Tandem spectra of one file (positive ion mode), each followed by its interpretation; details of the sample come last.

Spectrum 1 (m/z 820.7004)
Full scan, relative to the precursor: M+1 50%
# <8%
628.6376; 282.2785 [C18H36NO+]; 252.2680 [C17H34N+]; 184.0729
# 8-33%
820.7005 [precursor]; 658.6491 [C44H84NO2+]; 642.6542 [C44H84NO+]; 640.6375; 310.3098 [C20H40NO+]; 280.2993 [C19H38N+]
# >33%
292.2991 [C20H38N+]; 264.2680 [C18H34N+]
ID: Ion C50H94NO7+, likely [M+H-H2O]+ of C50H95NO8; structure open. Class: Sphingolipids. RT 14.1 min. CE 25.

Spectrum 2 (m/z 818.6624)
# <8%
86.0968
# 8-33%
186.0774; 185.0764
# >33%
184.0729 [C5H15NO4P+]
ID: Ion C46H93NO8P+, likely [M+H]+ of C46H92NO8P; structure open. Class: Glycerophospholipids. RT 13.8 min. CE 25.

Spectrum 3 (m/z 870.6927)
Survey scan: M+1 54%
# <8%
870.6921 [precursor]; 86.0968
# >33%
184.0729 [C5H15NO4P+]
ID: Ion C50H97NO8P+, likely [M+H]+ of C50H96NO8P; structure open. Class: Glycerophospholipids. RT 13.8 min. CE 25.

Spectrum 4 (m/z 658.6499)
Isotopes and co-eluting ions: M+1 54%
# <8%
628.6371; 95.0859
# 8-33%
640.6379 [C44H82NO+ (loss of H2O)]; 310.3098 [C20H40NO+]; 282.2785 [C18H36NO+]; 280.2992 [C19H38N+]; 252.2681 [C17H34N+]
# >33%
292.2991 [C20H38N+]; 264.2680 [C18H34N+]
ID: Composition C44H84NO2+; not identified further. Class: Sphingolipids. RT 14.0 min. CE 25.

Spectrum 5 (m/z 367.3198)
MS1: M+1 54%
# <8%
293.2831; 275.2726 [C20H35+ (loss of C3H8O3)]; 205.1949 [C15H25+]; 193.1941; 191.1786; 181.1580 [C12H21O+]; 179.1790 [C13H23+]; 177.1640 [C13H21+]; 167.1424 [C11H19O+]; 163.1476 [C12H19+]; 153.1268 [C10H17O+]; 151.1480 [C11H19+]; 149.1322 [C11H17+]; 139.1114 [C9H15O+]; 137.1322 [C10H17+]; 135.1167 [C10H15+]; 125.1321 [C9H17+]; 125.0959 [C8H13O+]; 123.1167 [C9H15+]; 121.1012 [C9H13+]; 113.0960 [C7H13O+]; 111.1170 [C8H15+]; 111.0806 [C7H11O+]; 109.1013 [C8H13+]; 107.0856 [C8H11+]; 99.0804 [C6H11O+]; 97.0652 [C6H9O+]; 93.0702 [C7H9+]; 85.1016 [C6H13+]; 85.0651 [C5H9O+]; 79.0545 [C6H7+]
# 8-33%
97.1014 [C7H13+]; 95.0858 [C7H11+]; 83.0859 [C6H11+]; 81.0703 [C6H9+]
# >33%
367.3199 [precursor]
ID: Composition C23H43O3+; not identified further. Class: Glycerolipids. RT 13.9 min. CE 25.

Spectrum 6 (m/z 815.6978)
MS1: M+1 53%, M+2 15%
# <8%
86.0968
# >33%
184.0729 [C5H15NO4P+]
ID: Lipid SM 42:1;O2 (C47H95N2O6P, [M+H]+); chains and positions are not fixed. RT 13.8 min. CE 25.

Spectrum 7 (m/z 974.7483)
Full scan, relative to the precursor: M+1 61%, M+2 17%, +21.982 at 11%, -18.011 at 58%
# <8%
602.6240 [C41H80NO+]
# 8-33%
956.7374; 614.6221 [C42H80NO+]; 282.2785 [C18H36NO+]; 252.2679 [C17H34N+]
# >33%
632.6323; 264.2679 [C18H34N+]
ID: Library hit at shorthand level: Hex2Cer 18:1;O2/24:0 | C54H103NO13 | [M+H]+. Double-bond positions are not determined. (dihexosylceramide). RT 13.8 min. CE 25.

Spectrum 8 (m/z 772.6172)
# <8%
772.6183 [precursor]; 367.3200 [C23H43O3+]
# >33%
184.0729 [C5H15NO4P+]
ID: Lipid: PC O-36:2 (C44H86NO7P, [M+H]+). Only the total of carbons and double bonds is known. RT 13.9 min. CE 25.

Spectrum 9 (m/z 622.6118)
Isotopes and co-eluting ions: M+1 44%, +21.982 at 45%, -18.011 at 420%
# <8%
586.5903
# 8-33%
604.6012 [C40H78NO2+ (loss of H2O)]; 282.2787 [C18H36NO+]; 252.2680 [C17H34N+]; 236.2367 [C16H30N+]
# >33%
264.2680 [C18H34N+]
ID: Fragments are those of a ceramide. Mass fits Cer 18:1;O2/22:0, C40H79NO3, as [M+H]+. RT 14.1 min. CE 25.

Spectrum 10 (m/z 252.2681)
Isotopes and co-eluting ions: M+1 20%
# <8%
234.1933; 216.1829; 109.1012 [C8H13+]; 97.1019 [C7H13+]; 95.0859 [C7H11+]; 83.0860 [C6H11+]; 81.0702 [C6H9+]
# >33%
252.2679 [precursor]
ID: Composition C17H34N+; not identified further. Possibly formed in the source. RT 14.1 min. CE 25.

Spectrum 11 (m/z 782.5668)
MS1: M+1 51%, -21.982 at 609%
# <8%
739.5594; 467.2514
# 8-33%
86.0968 [C5H12N+]
# >33%
782.5653 [precursor]; 723.4913; 599.4994; 577.5173 [C35H70NaO4+]; 184.0730; 146.9815 [C2H5NaO4P+]
ID: Lipid PC 34:1 (C42H82NO8P, [M+Na]+); chains and positions are not fixed. RT 14.0 min. CE 25.

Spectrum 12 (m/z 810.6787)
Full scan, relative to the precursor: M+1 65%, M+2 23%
# <8%
618.6180 [C41H80NO2+]; 605.5474; 419.3510 [C27H47O3+]; 384.3820; 282.2786 [C18H36NO+]; 86.0967
# 8-33%
751.5245; 648.6277 [C42H82NO3+]; 632.6330 [C42H82NO2+]; 627.5177; 252.2680 [C17H34N+]; 146.9815
# >33%
630.6166; 264.2679 [C18H34N+]; 184.0729
ID: hexosylceramide; HexCer 18:1;O2/24:1; C48H91NO8; [M+H]+. Double-bond positions are not determined. RT 13.9 min. CE 25.

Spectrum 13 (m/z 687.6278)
# <8%
405.3698; 347.3313; 331.3351; 265.2523 [C18H33O+]; 247.2421 [C18H31+]; 191.1793; 165.1638 [C12H21+]; 163.1482 [C12H19+]; 153.1270 [C10H17O+]; 151.1482 [C11H19+]; 149.1322 [C11H17+]; 141.1273 [C9H17O+]; 137.1321 [C10H17+]; 135.1167 [C10H15+]; 127.1116; 125.1328 [C9H17+]; 123.1170 [C9H15+]; 121.1013 [C9H13+]; 113.0962 [C7H13O+]; 111.1170 [C8H15+]; 107.0854 [C8H11+]; 99.0807 [C6H11O+]; 93.0703 [C7H9+]; 85.1016 [C6H13+]; 85.0652 [C5H9O+]; 79.0547 [C6H7+]
# 8-33%
349.3456 [C24H45O+]; 109.1013 [C8H13+]; 97.1015 [C7H13+]; 95.0858 [C7H11+]; 83.0859 [C6H11+]; 81.0703 [C6H9+]
# >33%
687.6272 [precursor]
ID: Ion C45H83O4+, likely [M+H-H2O]+ of C45H84O5; structure open. Class: Glycerolipids. RT 14.0 min. CE 25.

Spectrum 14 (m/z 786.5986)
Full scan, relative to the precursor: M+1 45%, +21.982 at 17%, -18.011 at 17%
# <8%
786.5991 [precursor]; 645.6169 [C43H81O3+]; 86.0968
# >33%
184.0729 [C5H15NO4P+]
ID: Fragments are those of a phosphatidylcholine. Mass fits PC 36:2, C44H84NO8P, as [M+H]+. Sum composition; the individual chains are not resolved. RT 13.9 min. CE 25.

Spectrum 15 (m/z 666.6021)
# <8%
648.6271; 311.2577; 293.2831; 265.2522 [C18H33O+]; 247.2418; 135.1165 [C10H15+]; 123.1167 [C9H15+]; 121.1012 [C9H13+]; 111.1168; 109.1012 [C8H13+]; 97.1015 [C7H13+]; 83.0859 [C6H11+]; 81.0704 [C6H9+]
# 8-33%
95.0859 [C7H11+]
# >33%
631.5646 [C41H75O4+ (loss of H2O + NH3)]; 367.3199 [C23H43O3+]; 339.2888 [C21H39O3+]
ID: Level 3: DG 18:1_20:1 | C41H76O5 | [M+NH4]+. Double-bond positions are not determined. RT 13.8 min. CE 25.

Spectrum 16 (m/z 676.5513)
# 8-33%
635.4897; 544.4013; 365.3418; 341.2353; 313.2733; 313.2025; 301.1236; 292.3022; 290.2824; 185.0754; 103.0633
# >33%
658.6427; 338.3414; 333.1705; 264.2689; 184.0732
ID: No annotation. RT 13.8 min. CE 25.

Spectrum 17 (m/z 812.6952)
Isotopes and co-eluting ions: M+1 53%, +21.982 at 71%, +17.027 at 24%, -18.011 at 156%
# <8%
616.6385
# 8-33%
794.6843; 632.6321; 614.6220 [C42H80NO+]; 282.2784 [C18H36NO+]; 252.2679 [C17H34N+]
# >33%
264.2679 [C18H34N+]
ID: Lipid: HexCer 18:1;O2/24:0 (C48H93NO8, [M+H]+). Double-bond positions are not determined. RT 14.2 min. CE 25.

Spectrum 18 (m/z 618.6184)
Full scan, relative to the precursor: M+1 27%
# <8%
378.3739 [C25H48NO+]; 368.3869; 366.3718; 352.3572; 284.2941 [C18H38NO+]; 268.2631 [C17H34NO+]; 266.2831; 264.2681 [C18H34N+]; 250.2528 [C17H32N+]; 123.1166; 111.1169 [C8H15+]; 109.1014 [C8H13+]; 97.1014 [C7H13+]; 95.0857 [C7H11+]; 83.0861 [C6H11+]; 81.0704 [C6H9+]
# 8-33%
600.6067 [C41H78NO+ (loss of H2O)]; 270.2784 [C17H36NO+]; 252.2680 [C17H34N+]
# >33%
618.6172 [precursor]
ID: Level 4: C41H80NO2+. RT 13.9 min. CE 25.

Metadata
Source: Homo sapiens
Instrument: ABI Sciex 6600 TripleTOF
Material: Cultured cells
Genotype: circLARP2 knockout
Strain: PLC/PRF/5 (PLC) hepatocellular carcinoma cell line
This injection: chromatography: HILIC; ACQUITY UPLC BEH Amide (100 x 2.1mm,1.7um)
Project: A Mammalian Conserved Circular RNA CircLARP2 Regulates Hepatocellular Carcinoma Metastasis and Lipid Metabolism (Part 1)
